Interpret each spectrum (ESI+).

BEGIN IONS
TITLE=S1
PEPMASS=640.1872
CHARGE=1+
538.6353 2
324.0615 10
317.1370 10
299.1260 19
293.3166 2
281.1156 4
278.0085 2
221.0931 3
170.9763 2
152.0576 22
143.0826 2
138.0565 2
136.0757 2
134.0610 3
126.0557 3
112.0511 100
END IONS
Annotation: Composition C22H35N5O15P+; not identified further. It comes off at 51 s.
Annotated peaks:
  324.0615: C16H10N3O5+

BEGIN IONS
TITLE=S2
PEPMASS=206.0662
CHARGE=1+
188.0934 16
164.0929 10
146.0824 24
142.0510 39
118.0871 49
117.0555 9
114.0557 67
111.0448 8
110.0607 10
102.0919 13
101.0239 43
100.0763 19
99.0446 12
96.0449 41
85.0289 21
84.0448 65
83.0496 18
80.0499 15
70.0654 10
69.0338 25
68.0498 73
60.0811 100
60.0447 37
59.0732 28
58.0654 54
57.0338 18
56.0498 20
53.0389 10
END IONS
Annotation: Ion C7H12NO6+, likely [M+H]+ of C7H11NO6; structure open. Likely class: Carboxylic acids and derivatives. It comes off at 51 s.
Ranked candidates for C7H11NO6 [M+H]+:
  2-(carboxymethylamino)pentanedioic acid, O=C(O)CCC(NCC(=O)O)C(=O)O (0.49)
  none of these (0.51)
Annotated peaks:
  53.0389: C4H5+ (loss of C3H7NO6)
  56.0498: C3H6N+ (loss of C4H6O6)
  57.0338: C3H5O+ (loss of C4H7NO5)
  58.0654: C3H8N+ (loss of C4H4O6)
  60.0447: C2H6NO+ (loss of C5H6O5)
  60.0811: C3H10N+ (loss of C4H2O6)
  68.0498: C4H6N+ (loss of C3H6O6)
  69.0338: C4H5O+ (loss of C3H7NO5)
  70.0654: C4H8N+ (loss of C3H4O6)
  80.0499: C5H6N+ (loss of C2H6O6)
  83.0496: C5H7O+ (loss of C2H5NO5)
  84.0448: C4H6NO+ (loss of C3H6O5)
  85.0289: C4H5O2+ (loss of C3H7NO4)
  96.0449: C5H6NO+ (loss of C2H6O5)
  99.0446: C5H7O2+ (loss of C2H5NO4)
  100.0763: C5H10NO+ (loss of C2H2O5)
  101.0239: C4H5O3+ (loss of C3H7NO3)
  110.0607: C6H8NO+ (loss of CH4O5)
  111.0448: C6H7O2+ (loss of CH5NO4)
  114.0557: C5H8NO2+ (loss of C2H4O4)
  117.0555: C5H9O3+ (loss of C2H3NO3)
  118.0871: C5H12NO2+ (loss of C2O4)

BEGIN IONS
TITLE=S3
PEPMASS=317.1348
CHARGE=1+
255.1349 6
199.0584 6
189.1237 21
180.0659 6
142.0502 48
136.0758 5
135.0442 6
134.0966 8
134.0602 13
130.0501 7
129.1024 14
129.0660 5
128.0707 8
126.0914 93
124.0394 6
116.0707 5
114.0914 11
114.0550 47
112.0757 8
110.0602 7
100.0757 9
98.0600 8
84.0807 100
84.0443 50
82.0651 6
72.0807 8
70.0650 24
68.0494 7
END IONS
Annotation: Ion C13H21N2O7+, likely [M+H]+ of C13H20N2O7; structure open. Likely class: Carboxylic acids and derivatives. It comes off at 52 s.
Annotated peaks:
  68.0494: C4H6N+
  70.0650: C4H8N+
  72.0807: C4H10N+
  82.0651: C5H8N+
  84.0443: C4H6NO+
  84.0807: C5H10N+
  98.0600: C5H8NO+
  100.0757: C5H10NO+
  110.0602: C6H8NO+
  112.0757: C6H10NO+
  114.0550: C5H8NO2+
  114.0914: C6H12NO+
  116.0707: C5H10NO2+
  124.0394: C6H6NO2+ (loss of C7H15NO5)
  126.0914: C7H12NO+ (loss of C6H9NO6)
  128.0707: C6H10NO2+ (loss of C7H11NO5)
  129.0660: C5H9N2O2+ (loss of C8H12O5)
  129.1024: C6H13N2O+ (loss of C7H8O6)
  130.0501: C5H8NO3+ (loss of C8H13NO4)
  134.0602: C8H8NO+ (loss of C5H13NO6)
  134.0966: C9H12N+ (loss of C4H9NO7)
  135.0442: C8H7O2+ (loss of C5H14N2O5)
  136.0758: C8H10NO+ (loss of C5H11NO6)
  142.0502: C6H8NO3+ (loss of C7H13NO4)
  180.0659: C9H10NO3+ (loss of C4H11NO4)
  189.1237: C8H17N2O3+ (loss of C5H4O4)

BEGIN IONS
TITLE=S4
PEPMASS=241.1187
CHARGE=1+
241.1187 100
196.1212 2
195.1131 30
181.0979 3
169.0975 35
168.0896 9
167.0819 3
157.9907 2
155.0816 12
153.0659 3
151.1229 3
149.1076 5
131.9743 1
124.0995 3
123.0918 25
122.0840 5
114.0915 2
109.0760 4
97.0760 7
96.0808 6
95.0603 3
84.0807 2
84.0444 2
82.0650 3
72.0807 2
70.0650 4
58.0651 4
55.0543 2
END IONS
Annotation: Composition C11H17N2O4+; not identified further. It comes off at 54 s.
Annotated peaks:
  55.0543: C4H7+ (loss of C7H10N2O4)
  58.0651: C3H8N+ (loss of C8H9NO4)
  70.0650: C4H8N+ (loss of C7H9NO4)
  72.0807: C4H10N+ (loss of C7H7NO4)
  82.0650: C5H8N+ (loss of C6H9NO4)
  84.0444: C4H6NO+ (loss of C7H11NO3)
  84.0807: C5H10N+ (loss of C6H7NO4)
  95.0603: C5H7N2+ (loss of C6H10O4)
  96.0808: C6H10N+ (loss of C5H7NO4)
  97.0760: C5H9N2+ (loss of C6H8O4)
  109.0760: C6H9N2+ (loss of C5H8O4)
  114.0915: C6H12NO+ (loss of C5H5NO3)
  122.0840: C7H10N2+•
  123.0918: C7H11N2+ (loss of C4H6O4)
  149.1076: C9H13N2+ (loss of C2H4O4)
  151.1229: C9H15N2+ (loss of C2H2O4)
  153.0659: C7H9N2O2+ (loss of C4H8O2)
  155.0816: C7H11N2O2+ (loss of C4H6O2)
  167.0819: C8H11N2O2+ (loss of C3H6O2)
  168.0896: C8H12N2O2+•
  169.0975: C8H13N2O2+ (loss of C3H4O2)
  181.0979: C9H13N2O2+ (loss of C2H4O2)
  195.1131: C10H15N2O2+ (loss of CH2O2)
  241.1187: C11H17N2O4+ (precursor)

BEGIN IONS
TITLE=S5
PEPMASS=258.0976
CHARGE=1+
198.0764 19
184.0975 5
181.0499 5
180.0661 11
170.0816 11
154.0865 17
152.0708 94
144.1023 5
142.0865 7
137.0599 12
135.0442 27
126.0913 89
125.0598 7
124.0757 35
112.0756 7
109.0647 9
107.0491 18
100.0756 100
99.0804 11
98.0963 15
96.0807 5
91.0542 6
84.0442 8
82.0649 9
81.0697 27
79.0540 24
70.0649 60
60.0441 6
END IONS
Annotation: Composition C11H16NO6+; not identified further. It comes off at 55 s.
Annotated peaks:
  60.0441: C2H6NO+ (loss of C9H10O5)
  70.0649: C4H8N+ (loss of C7H8O6)
  79.0540: C6H7+ (loss of C5H9NO6)
  81.0697: C6H9+ (loss of C5H7NO6)
  82.0649: C5H8N+ (loss of C6H8O6)
  84.0442: C4H6NO+ (loss of C7H10O5)
  91.0542: C7H7+ (loss of C4H9NO6)
  96.0807: C6H10N+ (loss of C5H6O6)
  98.0963: C6H12N+ (loss of C5H4O6)
  99.0804: C6H11O+ (loss of C5H5NO5)
  100.0756: C5H10NO+ (loss of C6H6O5)
  107.0491: C7H7O+ (loss of C4H9NO5)
  109.0647: C7H9O+ (loss of C4H7NO5)
  112.0756: C6H10NO+ (loss of C5H6O5)
  124.0757: C7H10NO+ (loss of C4H6O5)
  125.0598: C7H9O2+ (loss of C4H7NO4)
  126.0913: C7H12NO+ (loss of C4H4O5)
  135.0442: C8H7O2+ (loss of C3H9NO4)
  137.0599: C8H9O2+ (loss of C3H7NO4)
  142.0865: C7H12NO2+ (loss of C4H4O4)
  144.1023: C7H14NO2+ (loss of C4H2O4)
  152.0708: C8H10NO2+ (loss of C3H6O4)
  154.0865: C8H12NO2+ (loss of C3H4O4)
  170.0816: C8H12NO3+ (loss of C3H4O3)
  180.0661: C9H10NO3+ (loss of C2H6O3)
  181.0499: C9H9O4+ (loss of C2H7NO2)
  184.0975: C9H14NO3+ (loss of C2H2O3)
  198.0764: C9H12NO4+ (loss of C2H4O2)

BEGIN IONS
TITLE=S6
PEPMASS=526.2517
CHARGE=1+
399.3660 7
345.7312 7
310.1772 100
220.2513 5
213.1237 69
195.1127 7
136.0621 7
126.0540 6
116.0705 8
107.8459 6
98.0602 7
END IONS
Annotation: Ion C23H36N5O9+, likely [M+H]+ of C23H35N5O9; structure open. Likely class: Polypeptides. It comes off at 56 s.
Ranked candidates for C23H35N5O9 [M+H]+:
  CC(O)C(NC(=O)C(N)CC(=O)O)C(=O)N1CCCC1C(=O)N1CCCC1C(=O)N1CCCC1C(=O)O (in silico) (0.07)
  NC(CCC(=O)O)C(=O)NC(CO)C(=O)N1CCCC1C(=O)N1CCCC1C(=O)N1CCCC1C(=O)O (0.03)
  NC(CO)C(=O)NC(CCC(=O)O)C(=O)N1CCCC1C(=O)N1CCCC1C(=O)N1CCCC1C(=O)O (in silico) (0.03)
  none of these (0.87)
Annotated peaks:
  98.0602: C5H8NO+
  116.0705: C5H10NO2+
  126.0540: C6H8NO2+
  136.0621: C5H6N5+
  195.1127: C10H15N2O2+
  213.1237: C10H17N2O3+
  310.1772: C17H26O5+•

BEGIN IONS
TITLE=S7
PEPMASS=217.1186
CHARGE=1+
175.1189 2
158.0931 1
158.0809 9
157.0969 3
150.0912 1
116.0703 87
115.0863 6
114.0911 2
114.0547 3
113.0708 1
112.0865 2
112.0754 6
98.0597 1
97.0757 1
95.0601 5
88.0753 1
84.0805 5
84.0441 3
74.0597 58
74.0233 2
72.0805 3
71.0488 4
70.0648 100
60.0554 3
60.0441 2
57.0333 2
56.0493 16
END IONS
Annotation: Ion C9H17N2O4+, likely [M+H]+ of C9H16N2O4; structure open. Likely class: Carboxylic acids and derivatives. It comes off at 66 s.
Ranked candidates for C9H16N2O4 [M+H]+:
  2,5-Bis(acetylamino)pentanoic acid, CC(=O)NCCCC(NC(C)=O)C(=O)O (0.26)
  5-amino-2-(diacetylamino)pentanoic acid, CC(=O)N(C(C)=O)C(CCCN)C(=O)O (0.04)
  none of these (0.70)
Annotated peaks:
  56.0493: C3H6N+ (loss of C6H11NO4)
  70.0648: C4H8N+ (loss of C5H9NO4)
  71.0488: C4H7O+ (loss of C5H10N2O3)
  74.0597: C3H8NO+ (loss of C6H9NO3)
  84.0805: C5H10N+ (loss of C4H7NO4)
  95.0601: C5H7N2+ (loss of C4H10O4)
  112.0754: C6H10NO+ (loss of C3H7NO3)
  115.0863: C5H11N2O+ (loss of C4H6O3)
  116.0703: C5H10NO2+ (loss of C4H7NO2)
  158.0809: C7H12NO3+ (loss of C2H5NO)

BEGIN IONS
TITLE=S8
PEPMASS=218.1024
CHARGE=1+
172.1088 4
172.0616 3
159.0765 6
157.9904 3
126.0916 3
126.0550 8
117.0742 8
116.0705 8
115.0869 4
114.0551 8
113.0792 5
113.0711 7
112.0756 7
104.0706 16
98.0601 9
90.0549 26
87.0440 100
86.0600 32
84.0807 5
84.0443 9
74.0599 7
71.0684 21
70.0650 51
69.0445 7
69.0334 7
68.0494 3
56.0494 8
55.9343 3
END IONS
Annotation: Ion C9H16NO5+, likely [M+H]+ of C9H15NO5; structure open. Likely class: Carboxylic acids and derivatives. It comes off at 67 s.
Annotated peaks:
  56.0494: C3H6N+ (loss of C6H10O5)
  69.0334: C4H5O+ (loss of C5H11NO4)
  70.0650: C4H8N+ (loss of C5H8O5)
  74.0599: C3H8NO+ (loss of C6H8O4)
  84.0443: C4H6NO+ (loss of C5H10O4)
  84.0807: C5H10N+ (loss of C4H6O5)
  86.0600: C4H8NO+ (loss of C5H8O4)
  87.0440: C4H7O2+ (loss of C5H9NO3)
  90.0549: C3H8NO2+ (loss of C6H8O3)
  98.0601: C5H8NO+ (loss of C4H8O4)
  104.0706: C4H10NO2+ (loss of C5H6O3)
  112.0756: C6H10NO+ (loss of C3H6O4)
  114.0551: C5H8NO2+ (loss of C4H8O3)
  116.0705: C5H10NO2+ (loss of C4H6O3)
  126.0550: C6H8NO2+ (loss of C3H8O3)

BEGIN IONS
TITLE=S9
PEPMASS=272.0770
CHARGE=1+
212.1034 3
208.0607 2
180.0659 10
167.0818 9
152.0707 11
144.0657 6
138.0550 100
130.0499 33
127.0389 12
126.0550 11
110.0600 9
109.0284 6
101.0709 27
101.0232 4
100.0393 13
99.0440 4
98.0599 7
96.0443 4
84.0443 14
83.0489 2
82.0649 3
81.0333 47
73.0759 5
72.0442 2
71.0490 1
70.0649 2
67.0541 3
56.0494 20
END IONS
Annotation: Composition C11H14NO7+; not identified further. Likely class: Carboxylic acids and derivatives. It comes off at 69 s.
Ranked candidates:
  2-succinylamino-6-oxoheptanedioic acid, O=C(O)CCC(=O)NC(CCCC(=O)C(=O)O)C(=O)O as [M+H-H2O]+ (0.25)
  2-(2,5-dioxopyrrolidin-1-yl)-6-oxoheptanedioic acid, O=C(O)C(=O)CCCC(C(=O)O)N1C(=O)CCC1=O as [M+H]+ (0.10)
  none of these (0.65)
Annotated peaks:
  56.0494: C3H6N+
  81.0333: C5H5O+ (loss of C6H9NO6)
  84.0443: C4H6NO+ (loss of C7H8O6)
  96.0443: C5H6NO+ (loss of C6H8O6)
  98.0599: C5H8NO+ (loss of C6H6O6)
  99.0440: C5H7O2+ (loss of C6H7NO5)
  100.0393: C4H6NO2+ (loss of C7H8O5)
  109.0284: C6H5O2+ (loss of C5H9NO5)
  110.0600: C6H8NO+ (loss of C5H6O6)
  126.0550: C6H8NO2+ (loss of C5H6O5)
  127.0389: C6H7O3+ (loss of C5H7NO4)
  130.0499: C5H8NO3+ (loss of C6H6O4)
  138.0550: C7H8NO2+ (loss of C4H6O5)
  144.0657: C6H10NO3+ (loss of C5H4O4)
  152.0707: C8H10NO2+ (loss of C3H4O5)
  180.0659: C9H10NO3+ (loss of C2H4O4)

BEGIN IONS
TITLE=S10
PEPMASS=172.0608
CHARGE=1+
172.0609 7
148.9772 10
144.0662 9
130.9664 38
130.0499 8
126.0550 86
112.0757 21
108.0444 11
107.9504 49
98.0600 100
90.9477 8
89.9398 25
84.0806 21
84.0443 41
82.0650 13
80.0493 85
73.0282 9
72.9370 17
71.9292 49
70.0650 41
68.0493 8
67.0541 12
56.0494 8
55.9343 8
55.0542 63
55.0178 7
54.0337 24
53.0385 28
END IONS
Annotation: Composition C7H10NO4+; not identified further. It comes off at 69 s.
Annotated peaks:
  53.0385: C4H5+ (loss of C3H5NO4)
  54.0337: C3H4N+ (loss of C4H6O4)
  55.0178: C3H3O+ (loss of C4H7NO3)
  55.0542: C4H7+ (loss of C3H3NO4)
  56.0494: C3H6N+ (loss of C4H4O4)
  67.0541: C5H7+ (loss of C2H3NO4)
  68.0493: C4H6N+ (loss of C3H4O4)
  70.0650: C4H8N+ (loss of C3H2O4)
  73.0282: C3H5O2+ (loss of C4H5NO2)
  80.0493: C5H6N+ (loss of C2H4O4)
  82.0650: C5H8N+ (loss of C2H2O4)
  84.0443: C4H6NO+ (loss of C3H4O3)
  84.0806: C5H10N+ (loss of C2O4)
  98.0600: C5H8NO+ (loss of C2H2O3)
  108.0444: C6H6NO+ (loss of CH2O2 + H2O)
  126.0550: C6H8NO2+ (loss of CH2O2)
  130.0499: C5H8NO3+ (loss of C2H2O)
  144.0662: C6H10NO3+ (loss of CO)
  172.0609: C7H10NO4+ (precursor)

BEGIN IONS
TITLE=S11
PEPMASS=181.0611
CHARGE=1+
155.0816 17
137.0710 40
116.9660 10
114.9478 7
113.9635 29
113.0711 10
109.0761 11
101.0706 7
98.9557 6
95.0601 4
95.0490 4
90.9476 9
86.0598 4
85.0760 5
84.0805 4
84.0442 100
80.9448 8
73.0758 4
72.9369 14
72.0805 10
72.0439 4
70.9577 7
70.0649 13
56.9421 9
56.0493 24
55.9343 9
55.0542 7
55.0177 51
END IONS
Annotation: Ion C8H9N2O3+, likely [M+H]+ of C8H8N2O3; structure open. It comes off at 72 s.
Annotated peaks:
  55.0177: C3H3O+ (loss of C5H6N2O2)
  55.0542: C4H7+ (loss of C4H2N2O3)
  56.0493: C3H6N+ (loss of C5H3NO3)
  84.0442: C4H6NO+ (loss of C4H3NO2)
  95.0490: C6H7O+ (loss of C2H2N2O2)
  109.0761: C6H9N2+ (loss of C2O3)
  137.0710: C7H9N2O+ (loss of CO2)

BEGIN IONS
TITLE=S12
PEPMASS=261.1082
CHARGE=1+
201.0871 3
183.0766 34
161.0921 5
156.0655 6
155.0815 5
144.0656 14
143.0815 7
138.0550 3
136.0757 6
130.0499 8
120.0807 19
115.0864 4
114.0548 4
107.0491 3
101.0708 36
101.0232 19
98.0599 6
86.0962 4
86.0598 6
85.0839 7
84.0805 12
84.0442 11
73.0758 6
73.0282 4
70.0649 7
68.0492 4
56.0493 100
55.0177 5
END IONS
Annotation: Ion C10H17N2O6+, likely [M+H]+ of C10H16N2O6; structure open. Likely class: Carboxylic acids and derivatives. It comes off at 72 s.
Annotated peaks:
  55.0177: C3H3O+
  56.0493: C3H6N+
  68.0492: C4H6N+ (loss of C6H11NO6)
  70.0649: C4H8N+ (loss of C6H9NO6)
  73.0282: C3H5O2+ (loss of C7H12N2O4)
  73.0758: C3H9N2+ (loss of C7H8O6)
  84.0442: C4H6NO+ (loss of C6H11NO5)
  84.0805: C5H10N+ (loss of C5H7NO6)
  86.0598: C4H8NO+ (loss of C6H9NO5)
  86.0962: C5H12N+ (loss of C5H5NO6)
  98.0599: C5H8NO+ (loss of C5H9NO5)
  101.0232: C4H5O3+ (loss of C6H12N2O3)
  101.0708: C4H9N2O+ (loss of C6H8O5)
  114.0548: C5H8NO2+ (loss of C5H9NO4)
  115.0864: C5H11N2O+ (loss of C5H6O5)
  120.0807: C8H10N+ (loss of C2H7NO6)
  130.0499: C5H8NO3+ (loss of C5H9NO3)
  136.0757: C8H10NO+ (loss of C2H7NO5)
  143.0815: C6H11N2O2+ (loss of C4H6O4)
  144.0656: C6H10NO3+ (loss of C4H7NO3)
  155.0815: C7H11N2O2+ (loss of C3H6O4)
  156.0655: C7H10NO3+ (loss of C3H7NO3)
  161.0921: C6H13N2O3+ (loss of C4H4O3)
  183.0766: C8H11N2O3+ (loss of C2H6O3)

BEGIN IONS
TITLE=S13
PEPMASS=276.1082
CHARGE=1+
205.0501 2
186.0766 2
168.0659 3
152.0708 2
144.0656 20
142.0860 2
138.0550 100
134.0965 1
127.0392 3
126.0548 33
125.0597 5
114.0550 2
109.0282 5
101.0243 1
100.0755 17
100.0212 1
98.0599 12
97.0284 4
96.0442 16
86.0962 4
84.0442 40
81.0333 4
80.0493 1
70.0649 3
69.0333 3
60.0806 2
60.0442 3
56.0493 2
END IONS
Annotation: Composition C11H18NO7+; not identified further. Likely class: Organooxygen compounds. It comes off at 72 s.
Annotated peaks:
  84.0442: C4H6NO+ (loss of C7H12O6)
  96.0442: C5H6NO+ (loss of C6H12O6)
  97.0284: C5H5O2+ (loss of C6H13NO5)
  98.0599: C5H8NO+ (loss of C6H10O6)
  100.0755: C5H10NO+ (loss of C6H8O6)
  109.0282: C6H5O2+ (loss of C5H13NO5)
  125.0597: C7H9O2+ (loss of C4H9NO5)
  126.0548: C6H8NO2+ (loss of C5H10O5)
  138.0550: C7H8NO2+ (loss of C4H10O5)
  144.0656: C6H10NO3+ (loss of C5H8O4)

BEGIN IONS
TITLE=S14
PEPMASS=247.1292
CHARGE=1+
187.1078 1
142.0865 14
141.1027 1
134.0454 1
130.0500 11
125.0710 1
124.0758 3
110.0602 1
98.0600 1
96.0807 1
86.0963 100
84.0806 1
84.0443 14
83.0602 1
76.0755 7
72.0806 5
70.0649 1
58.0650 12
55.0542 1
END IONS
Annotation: Ion C10H19N2O5+, likely [M+H]+ of C10H18N2O5; structure open. Likely class: Carboxylic acids and derivatives. It comes off at 73 s.
Ranked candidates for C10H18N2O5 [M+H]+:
  Ile-Asp, CCC(C)C(N)C(=O)NC(CC(=O)O)C(=O)O (0.46)
  Leu-Asp, CC(C)CC(N)C(=O)NC(CC(=O)O)C(=O)O (0.06)
  none of these (0.48)
Annotated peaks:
  58.0650: C3H8N+ (loss of C7H11NO5)
  72.0806: C4H10N+ (loss of C6H9NO5)
  76.0755: C3H10NO+ (loss of C7H9NO4)
  84.0443: C4H6NO+ (loss of C6H13NO4)
  86.0963: C5H12N+ (loss of C5H7NO5)
  130.0500: C5H8NO3+ (loss of C5H11NO2)
  142.0865: C7H12NO2+ (loss of C3H7NO3)

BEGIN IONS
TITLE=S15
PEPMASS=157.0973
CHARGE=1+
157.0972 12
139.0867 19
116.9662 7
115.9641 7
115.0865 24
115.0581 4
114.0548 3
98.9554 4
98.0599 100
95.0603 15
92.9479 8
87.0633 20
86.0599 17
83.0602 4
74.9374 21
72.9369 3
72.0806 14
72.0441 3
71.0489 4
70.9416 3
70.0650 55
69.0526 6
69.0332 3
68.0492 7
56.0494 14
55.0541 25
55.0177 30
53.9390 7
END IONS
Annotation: Composition C7H13N2O2+; not identified further. It comes off at 73 s.
Annotated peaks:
  55.0177: C3H3O+ (loss of C4H10N2O)
  55.0541: C4H7+ (loss of C3H6N2O2)
  56.0494: C3H6N+ (loss of C4H7NO2)
  68.0492: C4H6N+ (loss of C3H7NO2)
  70.0650: C4H8N+ (loss of C3H5NO2)
  71.0489: C4H7O+ (loss of C3H6N2O)
  72.0806: C4H10N+ (loss of C3H3NO2)
  86.0599: C4H8NO+ (loss of C3H5NO)
  95.0603: C5H7N2+ (loss of C2H6O2)
  98.0599: C5H8NO+ (loss of C2H5NO)
  115.0865: C5H11N2O+ (loss of C2H2O)
  139.0867: C7H11N2O+ (loss of H2O)
  157.0972: C7H13N2O2+ (precursor)

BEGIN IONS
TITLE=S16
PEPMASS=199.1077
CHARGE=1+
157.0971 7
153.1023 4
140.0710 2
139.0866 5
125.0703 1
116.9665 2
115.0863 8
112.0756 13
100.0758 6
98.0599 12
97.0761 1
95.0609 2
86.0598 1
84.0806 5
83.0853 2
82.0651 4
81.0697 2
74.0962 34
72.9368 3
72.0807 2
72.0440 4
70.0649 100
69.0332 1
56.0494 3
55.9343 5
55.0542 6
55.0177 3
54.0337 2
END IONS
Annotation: Composition C9H15N2O3+; not identified further. It comes off at 74 s.
Annotated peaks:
  55.0542: C4H7+ (loss of C5H8N2O3)
  70.0649: C4H8N+ (loss of C5H7NO3)
  74.0962: C4H12N+ (loss of C5H3NO3)
  82.0651: C5H8N+ (loss of C4H7NO3)
  84.0806: C5H10N+ (loss of C4H5NO3)
  98.0599: C5H8NO+ (loss of C4H7NO2)
  100.0758: C5H10NO+ (loss of C4H5NO2)
  112.0756: C6H10NO+ (loss of C3H5NO2)
  115.0863: C5H11N2O+ (loss of C4H4O2)
  139.0866: C7H11N2O+ (loss of C2H4O2)
  153.1023: C8H13N2O+ (loss of CH2O2)
  157.0971: C7H13N2O2+ (loss of C2H2O)

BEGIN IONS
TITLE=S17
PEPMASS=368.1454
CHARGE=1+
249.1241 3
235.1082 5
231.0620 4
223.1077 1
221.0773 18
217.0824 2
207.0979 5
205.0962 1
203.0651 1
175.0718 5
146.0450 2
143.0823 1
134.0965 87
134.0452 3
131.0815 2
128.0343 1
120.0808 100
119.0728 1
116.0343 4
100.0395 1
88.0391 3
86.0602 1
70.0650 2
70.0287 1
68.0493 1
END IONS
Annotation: Ion C16H22N3O7+, likely [M+H]+ of C16H21N3O7; structure open. Likely class: Carboxylic acids and derivatives. It comes off at 74 s.
Ranked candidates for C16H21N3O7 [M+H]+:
  Phe-Ser-Asp, NC(Cc1ccccc1)C(=O)NC(CO)C(=O)NC(CC(=O)O)C(=O)O (0.06)
  NC(Cc1ccccc1)C(=O)NC(CNC(CC(=O)O)C(=O)O)C(=O)O (in silico) (0.05)
  none of these (0.89)
Annotated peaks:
  116.0343: C4H6NO3+
  120.0808: C8H10N+
  134.0965: C9H12N+
  175.0718: C6H11N2O4+ (loss of C10H11NO3)
  207.0979: C7H15N2O5+ (loss of C9H7NO2)
  221.0773: C7H13N2O6+ (loss of C9H9NO)
  235.1082: C12H15N2O3+ (loss of C4H7NO4)

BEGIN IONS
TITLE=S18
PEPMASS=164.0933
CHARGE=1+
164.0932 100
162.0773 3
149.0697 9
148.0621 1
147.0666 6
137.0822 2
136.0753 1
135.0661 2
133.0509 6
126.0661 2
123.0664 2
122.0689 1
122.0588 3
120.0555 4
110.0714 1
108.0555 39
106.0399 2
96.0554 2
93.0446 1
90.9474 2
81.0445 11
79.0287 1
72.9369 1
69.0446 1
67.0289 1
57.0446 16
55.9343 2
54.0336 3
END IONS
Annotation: Ion C7H10N5+, likely [M+H]+ of C7H9N5; structure open. It comes off at 75 s.
Annotated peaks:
  54.0336: C3H4N+ (loss of C4H6N4)
  57.0446: C2H5N2+ (loss of C5H5N3)
  81.0445: C4H5N2+ (loss of C3H5N3)
  106.0399: C5H4N3+ (loss of C2H6N2)
  108.0555: C5H6N3+ (loss of C2H4N2)
  120.0555: C6H6N3+ (loss of CH4N2)
  123.0664: C5H7N4+ (loss of C2H3N)
  133.0509: C6H5N4+ (loss of CH5N)
  135.0661: C6H7N4+ (loss of CH3N)
  137.0822: C6H9N4+ (loss of HCN)
  147.0666: C7H7N4+ (loss of NH3)
  149.0697: C6H7N5+•
  164.0932: C7H10N5+ (precursor)

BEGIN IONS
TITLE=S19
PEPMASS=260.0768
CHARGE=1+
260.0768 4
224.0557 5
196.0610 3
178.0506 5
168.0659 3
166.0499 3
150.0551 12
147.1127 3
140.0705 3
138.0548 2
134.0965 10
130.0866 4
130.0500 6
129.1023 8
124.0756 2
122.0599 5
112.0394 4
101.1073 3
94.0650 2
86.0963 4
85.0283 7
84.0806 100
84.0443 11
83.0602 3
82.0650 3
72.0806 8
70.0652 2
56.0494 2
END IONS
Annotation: Tentative composition C10H14NO7+. Likely class: Carboxylic acids and derivatives. It comes off at 76 s.
Ranked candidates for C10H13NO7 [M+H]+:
  O=C(O)CCC(C(=O)O)n1c(O)cc(CO)c1O (in silico) (0.06)
  2-(4-carboxy-2-oxopyrrolidin-1-yl)pentanedioic acid, O=C(O)CCC(C(=O)O)N1CC(C(=O)O)CC1=O (0.04)
  O=C(O)CCC(C(=O)O)N1C(=O)CCC1C(=O)O (in silico) (0.03)
  none of these (0.87)
Annotated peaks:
  72.0806: C4H10N+ (loss of C6H4O7)
  84.0443: C4H6NO+ (loss of C6H8O6)
  84.0806: C5H10N+ (loss of C5H4O7)
  85.0283: C4H5O2+ (loss of C6H9NO5)
  112.0394: C5H6NO2+ (loss of C5H8O5)
  122.0599: C7H8NO+ (loss of C3H6O6)
  130.0500: C5H8NO3+ (loss of C5H6O4)
  150.0551: C8H8NO2+ (loss of C2H6O5)
  178.0506: C9H8NO3+ (loss of CH6O4)
  224.0557: C10H10NO5+ (loss of 2 H2O)
  260.0768: C10H14NO7+ (precursor)

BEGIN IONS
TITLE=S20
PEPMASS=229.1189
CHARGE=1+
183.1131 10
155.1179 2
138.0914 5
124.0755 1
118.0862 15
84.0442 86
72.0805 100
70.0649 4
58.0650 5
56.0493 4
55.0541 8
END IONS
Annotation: Composition C10H17N2O4+; not identified further. Likely class: Carboxylic acids and derivatives. It comes off at 76 s.
Ranked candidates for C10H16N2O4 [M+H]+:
  Pyroglutamylvaline, CC(C)C(NC(=O)C1CCC(=O)N1)C(=O)O (0.29)
  3-(3,6-dioxo-5-propan-2-ylpiperazin-2-yl)propanoic acid, CC(C)C1NC(=O)C(CCC(=O)O)NC1=O (0.07)
  none of these (0.64)
Annotated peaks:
  55.0541: C4H7+ (loss of C6H10N2O4)
  58.0650: C3H8N+ (loss of C7H9NO4)
  72.0805: C4H10N+ (loss of C6H7NO4)
  84.0442: C4H6NO+ (loss of C6H11NO3)
  118.0862: C5H12NO2+ (loss of C5H5NO2)
  138.0914: C8H12NO+ (loss of C2H5NO3)
  183.1131: C9H15N2O2+ (loss of CH2O2)

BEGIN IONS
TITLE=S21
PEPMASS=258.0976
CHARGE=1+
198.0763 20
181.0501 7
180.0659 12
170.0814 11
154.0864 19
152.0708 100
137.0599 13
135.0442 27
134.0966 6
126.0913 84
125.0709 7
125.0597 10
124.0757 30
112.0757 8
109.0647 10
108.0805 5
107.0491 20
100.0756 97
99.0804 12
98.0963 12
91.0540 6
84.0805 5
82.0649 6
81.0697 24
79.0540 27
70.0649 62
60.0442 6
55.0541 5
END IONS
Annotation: Composition C11H16NO6+; not identified further. It comes off at 76 s.
Annotated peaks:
  55.0541: C4H7+
  60.0442: C2H6NO+ (loss of C9H10O5)
  70.0649: C4H8N+ (loss of C7H8O6)
  79.0540: C6H7+ (loss of C5H9NO6)
  81.0697: C6H9+ (loss of C5H7NO6)
  82.0649: C5H8N+ (loss of C6H8O6)
  84.0805: C5H10N+ (loss of C6H6O6)
  91.0540: C7H7+ (loss of C4H9NO6)
  98.0963: C6H12N+ (loss of C5H4O6)
  99.0804: C6H11O+ (loss of C5H5NO5)
  100.0756: C5H10NO+ (loss of C6H6O5)
  107.0491: C7H7O+ (loss of C4H9NO5)
  108.0805: C7H10N+ (loss of C4H6O6)
  109.0647: C7H9O+ (loss of C4H7NO5)
  112.0757: C6H10NO+ (loss of C5H6O5)
  124.0757: C7H10NO+ (loss of C4H6O5)
  125.0597: C7H9O2+ (loss of C4H7NO4)
  126.0913: C7H12NO+ (loss of C4H4O5)
  134.0966: C9H12N+ (loss of C2H4O6)
  135.0442: C8H7O2+ (loss of C3H9NO4)
  137.0599: C8H9O2+ (loss of C3H7NO4)
  152.0708: C8H10NO2+ (loss of C3H6O4)
  154.0864: C8H12NO2+ (loss of C3H4O4)
  170.0814: C8H12NO3+ (loss of C3H4O3)
  180.0659: C9H10NO3+ (loss of C2H6O3)
  181.0501: C9H9O4+ (loss of C2H7NO2)
  198.0763: C9H12NO4+ (loss of C2H4O2)

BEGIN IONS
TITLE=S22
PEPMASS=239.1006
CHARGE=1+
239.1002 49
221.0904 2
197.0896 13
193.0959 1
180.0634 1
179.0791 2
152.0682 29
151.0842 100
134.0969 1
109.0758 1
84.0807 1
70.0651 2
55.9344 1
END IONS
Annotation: Best structure, with high confidence: 2,5-Bis(acetylamino)pentanoic acid, CC(=O)NCCCC(NC(C)=O)C(=O)O (C9H16N2O4, [M+Na]+). Likely class: Carboxylic acids and derivatives. It comes off at 77 s.
Ranked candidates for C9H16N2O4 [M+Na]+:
  2,5-Bis(acetylamino)pentanoic acid, CC(=O)NCCCC(NC(C)=O)C(=O)O (0.93)
  none of these (0.07)
Annotated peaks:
  151.0842: C6H12N2NaO+ (loss of C3H4O3)
  152.0682: C6H11NNaO2+ (loss of C3H5NO2)
  197.0896: C7H14N2NaO3+ (loss of C2H2O)
  239.1002: C9H16N2NaO4+ (precursor)

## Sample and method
Source: Amycolatopsis japonicum
Mass spectrometer: Orbitrap ID-X
Preparation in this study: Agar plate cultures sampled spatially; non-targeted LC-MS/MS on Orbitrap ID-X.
Setting: agar plate
Genotype: EDDS gene deletion mutant
Project: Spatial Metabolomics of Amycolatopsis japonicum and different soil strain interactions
